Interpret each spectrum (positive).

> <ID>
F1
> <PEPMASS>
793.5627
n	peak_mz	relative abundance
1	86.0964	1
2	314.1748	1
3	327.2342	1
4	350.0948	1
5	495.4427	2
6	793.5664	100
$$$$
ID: Unknown. RT = 1813 s

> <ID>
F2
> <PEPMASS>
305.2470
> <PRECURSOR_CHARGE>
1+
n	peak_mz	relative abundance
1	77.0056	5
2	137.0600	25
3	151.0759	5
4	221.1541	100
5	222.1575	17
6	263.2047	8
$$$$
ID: The ion is C20H33O2+. RT = 1807 s.
Fragment ions: 137.0600 C8H9O2+; 151.0759 C9H11O2+; 221.1541 C14H21O2+ (loss of C6H12)

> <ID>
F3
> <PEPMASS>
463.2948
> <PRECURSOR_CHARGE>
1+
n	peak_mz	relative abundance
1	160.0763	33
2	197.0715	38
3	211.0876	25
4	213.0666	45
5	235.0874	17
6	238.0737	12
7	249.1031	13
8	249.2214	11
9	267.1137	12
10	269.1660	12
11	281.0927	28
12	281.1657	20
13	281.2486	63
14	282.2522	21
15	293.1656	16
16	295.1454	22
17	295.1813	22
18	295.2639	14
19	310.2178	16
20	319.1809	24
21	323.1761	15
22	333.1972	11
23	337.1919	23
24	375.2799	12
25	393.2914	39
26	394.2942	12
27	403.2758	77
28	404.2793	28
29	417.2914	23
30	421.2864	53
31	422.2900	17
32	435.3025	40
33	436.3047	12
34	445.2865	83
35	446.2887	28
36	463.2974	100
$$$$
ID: Ion C29H39N2O3+; neutral C29H38N2O3, RDBE 12; structure open. RT = 1833 s.
Fragment ions: 160.0763 C10H10NO+; 197.0715 C12H9N2O+; 211.0876 C13H11N2O+; 213.0666 C12H9N2O2+; 235.0874 C15H11N2O+; 238.0737 C14H10N2O2+•; 249.1031 C16H13N2O+; 249.2214 C17H29O+; 267.1137 C16H15N2O2+; 269.1660 C17H21N2O+; 281.0927 C16H13N2O3+; 281.1657 C18H21N2O+; 281.2486 C18H33O2+; 293.1656 C19H21N2O+; 295.1454 C18H19N2O2+; 295.1813 C19H23N2O+; 310.2178 C21H28NO+; 319.1809 C21H23N2O+; 323.1761 C20H23N2O2+; 333.1972 C22H25N2O+; 337.1919 C21H25N2O2+; 375.2799 C26H35N2+ (loss of C3H4O3); 393.2914 C26H37N2O+ (loss of C3H2O2); 403.2758 C27H35N2O+ (loss of C2H4O2); 417.2914 C28H37N2O+ (loss of CH2O2); 421.2864 C27H37N2O2+ (loss of C2H2O); 435.3025 C28H39N2O2+ (loss of CO); 445.2865 C29H37N2O2+ (loss of H2O); 463.2974 C29H39N2O3+ precursor

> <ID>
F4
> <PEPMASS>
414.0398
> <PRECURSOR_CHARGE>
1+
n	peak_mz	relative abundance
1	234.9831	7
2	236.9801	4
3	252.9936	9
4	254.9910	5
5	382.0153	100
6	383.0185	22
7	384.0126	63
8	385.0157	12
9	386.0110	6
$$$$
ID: C20H14Cl2N3O3+; most likely C20H13Cl2N3O3 as [M+H]+. No structure assigned. RT = 1846 s.
Fragment ions: 234.9831 C11H5Cl2N2+; 252.9936 C11H7Cl2N2O+; 382.0153 C19H10Cl2N3O2+ (loss of CH4O); 386.0110 C18H10Cl2N3O3+ (loss of C2H4)

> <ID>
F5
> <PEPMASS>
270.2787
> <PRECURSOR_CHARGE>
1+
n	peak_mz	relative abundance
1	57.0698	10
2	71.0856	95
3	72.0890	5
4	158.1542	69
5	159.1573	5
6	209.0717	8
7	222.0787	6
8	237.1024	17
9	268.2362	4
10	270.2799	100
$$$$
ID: C17H36NO+; most likely C17H35NO as [M+H]+. No structure assigned. RT = 1809 s.
Possible structures for C17H35NO [M+H]+ (probability): 0.17 N,N-bis(2-ethylhexyl)formamide, CCCCC(CC)CN(C=O)CC(CC)CCCC; 0.06 N,N-dioctylformamide, CCCCCCCCN(C=O)CCCCCCCC; 0.04 N-octylnonanamide, CCCCCCCCNC(=O)CCCCCCCC; 0.73 other
Fragment ions: 57.0698 C4H9+; 71.0856 C5H11+; 158.1542 C9H20NO+; 270.2799 C17H36NO+ precursor

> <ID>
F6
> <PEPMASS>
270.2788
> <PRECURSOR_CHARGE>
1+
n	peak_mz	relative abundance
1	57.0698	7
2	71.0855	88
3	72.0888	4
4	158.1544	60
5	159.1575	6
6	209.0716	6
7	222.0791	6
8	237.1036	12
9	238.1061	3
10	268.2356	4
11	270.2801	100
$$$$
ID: C17H36NO+; most likely C17H35NO as [M+H]+. No structure assigned. RT = 1808 s.
Possible structures for C17H35NO [M+H]+ (probability): 0.17 N,N-bis(2-ethylhexyl)formamide, CCCCC(CC)CN(C=O)CC(CC)CCCC; 0.06 N,N-dioctylformamide, CCCCCCCCN(C=O)CCCCCCCC; 0.04 N-octylnonanamide, CCCCCCCCNC(=O)CCCCCCCC; 0.73 other
Fragment ions: 57.0698 C4H9+; 71.0855 C5H11+; 158.1544 C9H20NO+; 270.2801 C17H36NO+ precursor

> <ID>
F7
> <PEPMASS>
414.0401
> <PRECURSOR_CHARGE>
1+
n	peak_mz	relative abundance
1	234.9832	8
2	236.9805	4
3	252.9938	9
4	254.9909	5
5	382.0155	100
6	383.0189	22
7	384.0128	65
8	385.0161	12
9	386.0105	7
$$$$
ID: C20H14Cl2N3O3+; most likely C20H13Cl2N3O3 as [M+H]+. No structure assigned. RT = 1845 s.
Fragment ions: 234.9832 C11H5Cl2N2+; 252.9938 C11H7Cl2N2O+; 382.0155 C19H10Cl2N3O2+ (loss of CH4O); 386.0105 C18H10Cl2N3O3+ (loss of C2H4)

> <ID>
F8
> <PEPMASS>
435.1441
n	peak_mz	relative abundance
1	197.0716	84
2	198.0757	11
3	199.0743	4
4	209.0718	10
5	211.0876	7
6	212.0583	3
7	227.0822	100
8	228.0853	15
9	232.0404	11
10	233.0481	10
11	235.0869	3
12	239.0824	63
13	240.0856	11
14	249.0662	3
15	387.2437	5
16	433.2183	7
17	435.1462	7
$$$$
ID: No annotation. RT = 1827 s

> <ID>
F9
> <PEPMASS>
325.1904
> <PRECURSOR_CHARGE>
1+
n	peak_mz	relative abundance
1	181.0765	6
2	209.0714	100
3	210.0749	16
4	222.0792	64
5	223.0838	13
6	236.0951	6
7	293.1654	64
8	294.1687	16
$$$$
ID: The ion is C20H25N2O2+. RT = 1851 s.
Fragment ions: 181.0765 C12H9N2+; 209.0714 C13H9N2O+; 222.0792 C14H10N2O+•; 293.1654 C19H21N2O+ (loss of CH4O)

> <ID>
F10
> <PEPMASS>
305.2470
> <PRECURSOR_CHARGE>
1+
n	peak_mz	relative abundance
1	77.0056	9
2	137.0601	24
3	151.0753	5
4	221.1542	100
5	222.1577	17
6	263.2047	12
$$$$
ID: The ion is C20H33O2+. RT = 1809 s.
Fragment ions: 137.0601 C8H9O2+; 151.0753 C9H11O2+; 221.1542 C14H21O2+ (loss of C6H12)

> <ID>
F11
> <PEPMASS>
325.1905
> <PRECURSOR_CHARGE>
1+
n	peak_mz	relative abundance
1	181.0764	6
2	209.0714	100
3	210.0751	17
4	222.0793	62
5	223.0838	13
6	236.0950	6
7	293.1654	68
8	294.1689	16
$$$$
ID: The ion is C20H25N2O2+. RT = 1850 s.
Fragment ions: 181.0764 C12H9N2+; 209.0714 C13H9N2O+; 222.0793 C14H10N2O+•; 293.1654 C19H21N2O+ (loss of CH4O)

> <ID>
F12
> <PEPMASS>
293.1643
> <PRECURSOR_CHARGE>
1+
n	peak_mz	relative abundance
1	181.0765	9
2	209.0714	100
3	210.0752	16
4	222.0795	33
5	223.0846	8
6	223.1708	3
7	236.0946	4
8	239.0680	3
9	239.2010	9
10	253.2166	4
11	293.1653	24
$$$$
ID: The ion is C19H21N2O+. RT = 1849 s.
Fragment ions: 181.0765 C12H9N2+; 209.0714 C13H9N2O+ (loss of C6H12); 222.0795 C14H10N2O+•; 293.1653 C19H21N2O+ precursor

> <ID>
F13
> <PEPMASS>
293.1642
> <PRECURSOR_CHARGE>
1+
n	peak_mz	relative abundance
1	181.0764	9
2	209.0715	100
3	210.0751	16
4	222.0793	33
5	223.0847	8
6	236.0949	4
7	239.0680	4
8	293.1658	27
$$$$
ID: The ion is C19H21N2O+. Co-elutes with F9, which gives this ion as a fragment: possibly formed in the source. RT = 1852 s.
Fragment ions: 181.0764 C12H9N2+; 209.0715 C13H9N2O+ (loss of C6H12); 222.0793 C14H10N2O+•; 293.1658 C19H21N2O+ precursor

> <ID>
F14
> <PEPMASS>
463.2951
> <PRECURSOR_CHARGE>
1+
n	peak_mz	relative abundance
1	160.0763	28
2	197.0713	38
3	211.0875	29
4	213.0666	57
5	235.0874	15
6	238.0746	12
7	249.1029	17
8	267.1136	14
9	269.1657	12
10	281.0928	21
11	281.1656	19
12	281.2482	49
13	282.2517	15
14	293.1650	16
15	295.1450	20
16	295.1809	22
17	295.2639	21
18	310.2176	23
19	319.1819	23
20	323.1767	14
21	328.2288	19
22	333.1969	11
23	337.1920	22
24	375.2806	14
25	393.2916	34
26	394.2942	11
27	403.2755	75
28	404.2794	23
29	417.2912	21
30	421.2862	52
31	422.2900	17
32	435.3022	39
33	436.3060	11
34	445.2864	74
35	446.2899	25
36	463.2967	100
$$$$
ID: Best formula C29H38N2O3 as [M+H]+; not identified further. RT = 1834 s.
Fragment ions: 160.0763 C10H10NO+; 197.0713 C12H9N2O+; 211.0875 C13H11N2O+; 213.0666 C12H9N2O2+; 235.0874 C15H11N2O+; 238.0746 C14H10N2O2+•; 249.1029 C16H13N2O+; 267.1136 C16H15N2O2+; 269.1657 C17H21N2O+; 281.0928 C16H13N2O3+; 281.1656 C18H21N2O+; 281.2482 C18H33O2+; 293.1650 C19H21N2O+; 295.1450 C18H19N2O2+; 295.1809 C19H23N2O+; 310.2176 C21H28NO+; 319.1819 C21H23N2O+; 323.1767 C20H23N2O2+; 328.2288 C21H30NO2+; 333.1969 C22H25N2O+; 337.1920 C21H25N2O2+; 375.2806 C26H35N2+ (loss of C3H4O3); 393.2916 C26H37N2O+ (loss of C3H2O2); 403.2755 C27H35N2O+ (loss of C2H4O2); 417.2912 C28H37N2O+ (loss of CH2O2); 421.2862 C27H37N2O2+ (loss of C2H2O); 435.3022 C28H39N2O2+ (loss of CO); 445.2864 C29H37N2O2+ (loss of H2O); 463.2967 C29H39N2O3+ precursor

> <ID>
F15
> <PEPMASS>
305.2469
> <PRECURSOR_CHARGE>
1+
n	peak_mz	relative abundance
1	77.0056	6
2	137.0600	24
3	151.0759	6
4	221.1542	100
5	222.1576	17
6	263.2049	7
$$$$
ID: The ion is C20H33O2+. RT = 1806 s.
Fragment ions: 137.0600 C8H9O2+; 151.0759 C9H11O2+; 221.1542 C14H21O2+ (loss of C6H12)

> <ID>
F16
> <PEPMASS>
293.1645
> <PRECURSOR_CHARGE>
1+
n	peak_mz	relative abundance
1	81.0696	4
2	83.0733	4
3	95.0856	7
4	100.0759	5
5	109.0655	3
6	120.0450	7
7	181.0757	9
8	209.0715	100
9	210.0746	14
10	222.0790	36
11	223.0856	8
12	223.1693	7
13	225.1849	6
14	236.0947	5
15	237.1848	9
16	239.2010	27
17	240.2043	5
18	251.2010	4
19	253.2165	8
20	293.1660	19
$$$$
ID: The ion is C19H21N2O+. RT = 1848 s.
Fragment ions: 95.0856 C7H11+; 100.0759 C5H10NO+; 120.0450 C7H6NO+; 181.0757 C12H9N2+; 209.0715 C13H9N2O+ (loss of C6H12); 222.0790 C14H10N2O+•; 223.0856 C14H11N2O+ (loss of C5H10); 293.1660 C19H21N2O+ precursor

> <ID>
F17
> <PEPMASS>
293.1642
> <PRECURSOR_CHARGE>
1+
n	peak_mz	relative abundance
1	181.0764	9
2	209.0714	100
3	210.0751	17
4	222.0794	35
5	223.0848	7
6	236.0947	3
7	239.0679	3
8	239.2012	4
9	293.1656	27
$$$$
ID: The ion is C19H21N2O+. RT = 1851 s.
Fragment ions: 181.0764 C12H9N2+; 209.0714 C13H9N2O+ (loss of C6H12); 222.0794 C14H10N2O+•; 293.1656 C19H21N2O+ precursor

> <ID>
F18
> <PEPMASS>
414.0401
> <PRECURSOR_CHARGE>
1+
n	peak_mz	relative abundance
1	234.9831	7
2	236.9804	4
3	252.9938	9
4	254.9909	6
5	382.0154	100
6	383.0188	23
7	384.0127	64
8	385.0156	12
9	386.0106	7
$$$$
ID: C20H14Cl2N3O3+; most likely C20H13Cl2N3O3 as [M+H]+. No structure assigned. RT = 1843 s.
Fragment ions: 234.9831 C11H5Cl2N2+; 252.9938 C11H7Cl2N2O+; 382.0154 C19H10Cl2N3O2+ (loss of CH4O); 386.0106 C18H10Cl2N3O3+ (loss of C2H4)

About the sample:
Sample origin: Pseudomonas aurantiaca
Acquired on: maXis
Preparation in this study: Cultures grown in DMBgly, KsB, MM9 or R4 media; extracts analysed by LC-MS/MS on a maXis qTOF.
Strain: PB-St2
Title: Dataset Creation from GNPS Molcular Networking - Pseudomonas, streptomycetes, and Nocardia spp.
